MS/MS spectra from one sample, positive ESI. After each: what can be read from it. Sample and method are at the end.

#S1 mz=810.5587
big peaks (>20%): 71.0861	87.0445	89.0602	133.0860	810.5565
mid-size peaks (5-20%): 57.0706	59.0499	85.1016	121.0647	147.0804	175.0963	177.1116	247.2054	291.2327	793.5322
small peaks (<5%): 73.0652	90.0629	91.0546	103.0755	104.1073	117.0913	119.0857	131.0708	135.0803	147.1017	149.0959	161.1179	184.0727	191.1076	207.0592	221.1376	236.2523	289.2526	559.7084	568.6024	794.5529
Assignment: Likely formula C41H76O14 ([M+NH4]+, ion C41H80NO14+). Likely class: Phenol ethers. (p = 0.93). RT = 3.0 min.
Structure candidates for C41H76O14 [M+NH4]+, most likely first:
0.46 CCCCCCCCCc1ccc(OCCOCCOCCOCCOCCOCCOCCOCCOCCOCCOCCOCCOCCO)cc1
0.07 CCCCCCC(C)(C)c1ccc(OCCOCCOCCOCCOCCOCCOCCOCCOCCOCCOCCOCCOCCO)cc1
0.05 CCC(C)CCC(CC)c1ccc(OCCOCCOCCOCCOCCOCCOCCOCCOCCOCCOCCOCCOCCO)cc1
0.04 CCCCCC(C)(CC)c1ccc(OCCOCCOCCOCCOCCOCCOCCOCCOCCOCCOCCOCCOCCO)cc1
0.38 something else
Peaks:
57.0706: C4H9+
59.0499: C3H7O+
71.0861: C5H11+
85.1016: C6H13+
87.0445: C4H7O2+
89.0602: C4H9O2+
121.0647: C8H9O+
133.0860: C6H13O3+
147.0804: C10H11O+
175.0963: C8H15O4+
177.1116: C8H17O4+
247.2054: C17H27O+
291.2327: C19H31O2+
793.5322: C41H77O14+ (NH3 lost)
810.5565: C41H80NO14+ precursor

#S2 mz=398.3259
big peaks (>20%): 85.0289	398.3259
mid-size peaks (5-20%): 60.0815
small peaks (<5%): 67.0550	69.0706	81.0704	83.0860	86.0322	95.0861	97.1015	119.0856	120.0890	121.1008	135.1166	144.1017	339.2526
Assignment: Ion formula C23H44NO4+; adduct and structure open. Likely class: Fatty Acyls. (p = 1.00). RT = 3.0 min.
Peaks:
60.0815: C3H10N+
85.0289: C4H5O2+
119.0856: C9H11+
398.3259: C23H44NO4+ precursor

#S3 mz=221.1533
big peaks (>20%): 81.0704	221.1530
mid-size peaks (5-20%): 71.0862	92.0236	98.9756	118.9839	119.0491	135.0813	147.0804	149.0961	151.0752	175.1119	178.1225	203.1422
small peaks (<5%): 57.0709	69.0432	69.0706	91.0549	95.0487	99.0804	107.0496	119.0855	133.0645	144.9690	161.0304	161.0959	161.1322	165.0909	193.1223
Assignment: Likely formula C14H20O2 ([M+H]+, ion C14H21O2+). Likely class: Organooxygen compounds. (p = 0.98). RT = 3.0 min.
Structure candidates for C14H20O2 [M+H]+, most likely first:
0.34 1-(4-ethoxyphenyl)-4-methylpentan-1-one, CCOc1ccc(C(=O)CCC(C)C)cc1
0.04 1-(2-ethoxyphenyl)-4-methylpentan-1-one, CCOc1ccccc1C(=O)CCC(C)C
0.62 something else
Peaks:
57.0709: C4H9+
69.0706: C5H9+
71.0862: C5H11+
81.0704: C6H9+
91.0549: C7H7+
95.0487: C6H7O+
99.0804: C6H11O+
107.0496: C7H7O+
119.0491: C8H7O+
119.0855: C9H11+
133.0645: C9H9O+ (C5H12O lost)
135.0813: C9H11O+ (C5H10O lost)
147.0804: C10H11O+ (C4H10O lost)
149.0961: C10H13O+ (C4H8O lost)
151.0752: C9H11O2+ (C5H10 lost)
161.0959: C11H13O+ (C3H8O lost)
161.1322: C12H17+ (C2H4O2 lost)
165.0909: C10H13O2+ (C4H8 lost)
175.1119: C12H15O+ (C2H6O lost)
193.1223: C12H17O2+ (C2H4 lost)
221.1530: C14H21O2+ precursor

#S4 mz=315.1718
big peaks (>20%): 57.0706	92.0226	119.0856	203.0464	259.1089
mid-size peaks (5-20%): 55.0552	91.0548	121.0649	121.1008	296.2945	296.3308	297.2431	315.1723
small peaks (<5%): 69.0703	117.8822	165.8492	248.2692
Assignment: Likely formula C16H27O4P ([M+H]+, ion C16H28O4P+). (p = 0.90). RT = 3.0 min.
Structure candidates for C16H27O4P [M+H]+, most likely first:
0.19 COP(=O)(OC)Oc1ccc(C(C)(C)C)cc1C(C)(C)C (in silico)
0.81 something else
Peaks:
55.0552: C4H7+
57.0706: C4H9+
91.0548: C7H7+
119.0856: C9H11+
121.0649: C8H9O+
121.1008: C9H13+
203.0464: C8H12O4P+
315.1723: C16H28O4P+ precursor

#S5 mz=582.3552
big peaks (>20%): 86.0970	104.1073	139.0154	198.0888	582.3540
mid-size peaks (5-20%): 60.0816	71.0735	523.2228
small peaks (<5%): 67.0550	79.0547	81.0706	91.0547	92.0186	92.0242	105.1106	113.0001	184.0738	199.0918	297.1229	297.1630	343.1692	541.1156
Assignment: Likely formula C31H53NO7P ([M]+, ion C31H53NO7P+). Likely class: Glycerophospholipids. (p = 0.98). RT = 3.2 min.
Structure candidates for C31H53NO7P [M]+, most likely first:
0.22 CCC=CCC=CCC=CCC=CCC=CCC=CCCC(=O)OCC(O)COP(=O)(OC)OCC[N+](C)(C)C (in silico)
0.78 something else
Peaks:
60.0816: C3H10N+
86.0970: C5H12N+
104.1073: C5H14NO+
139.0154: C3H8O4P+
184.0738: C5H15NO4P+
198.0888: C6H17NO4P+
582.3540: C31H53NO7P+ precursor

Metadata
Source: Homo sapiens
MS platform: Q-Exactive MS
Study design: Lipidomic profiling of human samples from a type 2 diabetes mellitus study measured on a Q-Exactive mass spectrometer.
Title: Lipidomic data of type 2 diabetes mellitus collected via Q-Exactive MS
